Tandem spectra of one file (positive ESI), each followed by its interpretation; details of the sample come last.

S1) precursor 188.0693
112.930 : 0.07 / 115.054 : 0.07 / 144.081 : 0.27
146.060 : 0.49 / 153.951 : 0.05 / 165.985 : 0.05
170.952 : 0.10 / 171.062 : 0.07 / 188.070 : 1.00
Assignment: Ion formula C11H10NO2+; adduct and structure open. Estimated probability 1.00. It comes off at 76 s.
Assigned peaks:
- m/z 115.054 C9H7+ loss of C2H3NO2
- m/z 144.081 C10H10N+ loss of CO2
- m/z 146.060 C9H8NO+ loss of C2H2O
- m/z 188.070 precursor

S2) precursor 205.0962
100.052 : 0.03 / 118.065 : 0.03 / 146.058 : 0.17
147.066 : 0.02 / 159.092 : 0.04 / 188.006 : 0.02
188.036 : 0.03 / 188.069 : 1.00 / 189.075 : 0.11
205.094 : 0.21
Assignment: Ion formula C11H13N2O2+; adduct and structure open. Class: Indoles and derivatives. Estimated probability 1.00. It comes off at 77 s.
Assigned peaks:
- m/z 146.058 C9H8NO+ loss of C2H5NO
- m/z 159.092 C10H11N2+ loss of CH2O2
- m/z 188.069 C11H10NO2+ loss of NH3
- m/z 205.094 precursor

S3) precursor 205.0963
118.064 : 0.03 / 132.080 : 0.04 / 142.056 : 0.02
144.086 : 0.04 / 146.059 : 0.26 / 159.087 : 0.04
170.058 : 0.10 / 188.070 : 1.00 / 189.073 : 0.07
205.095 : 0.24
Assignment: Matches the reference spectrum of Tryptophan. Formula C11H12N2O2, ion [M+H]+, structure NC(Cc1c[nH]c2ccccc12)C(=O)O. Could also be O=C(O)CNCc1c[nH]c2ccccc12. Belongs to Organoheterocyclic compounds / Indoles and derivatives. It comes off at 79 s.
Assigned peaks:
- m/z 118.064 C8H8N+ loss of C3H5NO2
- m/z 132.080 C9H10N+ loss of C2H3NO2
- m/z 146.059 C9H8NO+ loss of C2H5NO
- m/z 170.058 C11H8NO+ loss of H2O + NH3
- m/z 188.070 C11H10NO2+ loss of NH3
- m/z 205.095 precursor

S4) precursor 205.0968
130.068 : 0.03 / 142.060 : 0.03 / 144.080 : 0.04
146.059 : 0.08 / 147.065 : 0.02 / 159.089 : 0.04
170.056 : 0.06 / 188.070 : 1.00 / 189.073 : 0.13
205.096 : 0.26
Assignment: Ion formula C11H13N2O2+; adduct and structure open. Class: Indoles and derivatives. Estimated probability 1.00. It comes off at 82 s.
Assigned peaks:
- m/z 144.080 C10H10N+ loss of CH3NO2
- m/z 146.059 C9H8NO+ loss of C2H5NO
- m/z 188.070 C11H10NO2+ loss of NH3
- m/z 205.096 precursor

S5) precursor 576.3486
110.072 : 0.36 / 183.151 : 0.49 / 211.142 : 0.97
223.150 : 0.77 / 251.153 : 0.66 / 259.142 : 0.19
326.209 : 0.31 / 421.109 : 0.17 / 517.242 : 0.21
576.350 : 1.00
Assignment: Ion C28H46N7O6+, likely [M+H]+ of C28H45N7O6; structure open. Class: Polypeptides. Estimated probability 0.94. It comes off at 169 s.
Assigned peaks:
- m/z 110.072 C5H8N3+
- m/z 211.142 C11H19N2O2+
- m/z 251.153 C17H19N2+
- m/z 576.350 precursor
Chance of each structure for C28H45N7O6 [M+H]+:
- 30% CC(C)CC(NC(=O)C1CCCN1C(=O)C(CC(C)C)NC(=O)C(N)Cc1cnc[nH]1)C(=O)N1CCCC1C(=O)O
- 4% CCC(C)C(NC(=O)C1CCCN1C(=O)C(NC(=O)C(N)Cc1cnc[nH]1)C(C)CC)C(=O)N1CCCC1C(=O)O (in silico)
- 3% CCC(C)C(NC(=O)C(N)Cc1cnc[nH]1)C(=O)N1CCCC1C(=O)NC(CC(C)C)C(=O)N1CCCC1C(=O)O (in silico)
- 63% not listed

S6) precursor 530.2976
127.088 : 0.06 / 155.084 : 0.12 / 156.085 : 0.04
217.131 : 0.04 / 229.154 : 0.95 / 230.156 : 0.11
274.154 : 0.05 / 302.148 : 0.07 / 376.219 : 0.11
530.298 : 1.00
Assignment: Ion C27H40N5O6+, likely [M+H]+ of C27H39N5O6; structure open. Class: Polypeptides. Estimated probability 0.96. It comes off at 194 s.
Assigned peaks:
- m/z 127.088 C6H11N2O+
- m/z 155.084 C12H11+
- m/z 229.154 C11H21N2O3+
- m/z 274.154 C15H20N3O2+
- m/z 530.298 precursor
Chance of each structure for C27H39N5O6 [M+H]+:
- 45% CCC(C)C(NC(=O)C1CCCN1C(=O)C(Cc1ccccc1)NC(=O)C1CCCN1C(=O)CN)C(=O)O
- 14% CC(C)CC(NC(=O)C1CCCN1C(=O)C(Cc1ccccc1)NC(=O)C1CCCN1C(=O)CN)C(=O)O
- 41% not listed

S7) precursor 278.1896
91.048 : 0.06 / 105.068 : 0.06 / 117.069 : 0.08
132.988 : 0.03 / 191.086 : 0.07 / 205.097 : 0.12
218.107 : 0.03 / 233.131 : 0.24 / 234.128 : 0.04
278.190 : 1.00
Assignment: Ion formula C20H24N+; adduct and structure open. Estimated probability 0.99. It comes off at 250 s.
Assigned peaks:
- m/z 105.068 C8H9+
- m/z 117.069 C9H9+
- m/z 191.086 C15H11+ loss of C5H13N
- m/z 233.131 C18H17+ loss of C2H7N
- m/z 234.128 C17H16N+ loss of C3H8
- m/z 278.190 precursor

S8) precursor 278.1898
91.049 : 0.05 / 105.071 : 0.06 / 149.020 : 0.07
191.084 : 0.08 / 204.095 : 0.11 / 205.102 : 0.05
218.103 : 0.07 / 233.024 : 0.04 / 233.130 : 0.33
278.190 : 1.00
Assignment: Ion formula C20H24N+; adduct and structure open. Estimated probability 1.00. It comes off at 251 s.
Assigned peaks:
- m/z 105.071 C8H9+
- m/z 191.084 C15H11+ loss of C5H13N
- m/z 205.102 C16H13+ loss of C4H11N
- m/z 233.130 C18H17+ loss of C2H7N
- m/z 278.190 precursor

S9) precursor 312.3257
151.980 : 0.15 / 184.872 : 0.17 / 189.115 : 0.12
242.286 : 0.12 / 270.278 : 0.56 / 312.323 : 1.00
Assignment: Ion formula C20H42NO+; adduct and structure open. Estimated probability 0.93. It comes off at 487 s.
Assigned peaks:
- m/z 242.286 C16H36N+ loss of C4H6O
- m/z 270.278 C17H36NO+ loss of C3H6
- m/z 312.323 precursor
Chance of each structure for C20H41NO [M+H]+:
- 10% N-propylheptadecanamide, CCCCCCCCCCCCCCCCC(=O)NCCC
- 4% N-propan-2-ylheptadecanamide, CCCCCCCCCCCCCCCCC(=O)NC(C)C
- 86% not listed

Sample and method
Source: Staphylococcus aureus
Acquired on: maXis
Sample metadata: clinical group: atopic dermatitis; extract: ethyl acetate/methanol 50/50, SPE Oasis HLB; material: bacterial isolate extract
Dataset: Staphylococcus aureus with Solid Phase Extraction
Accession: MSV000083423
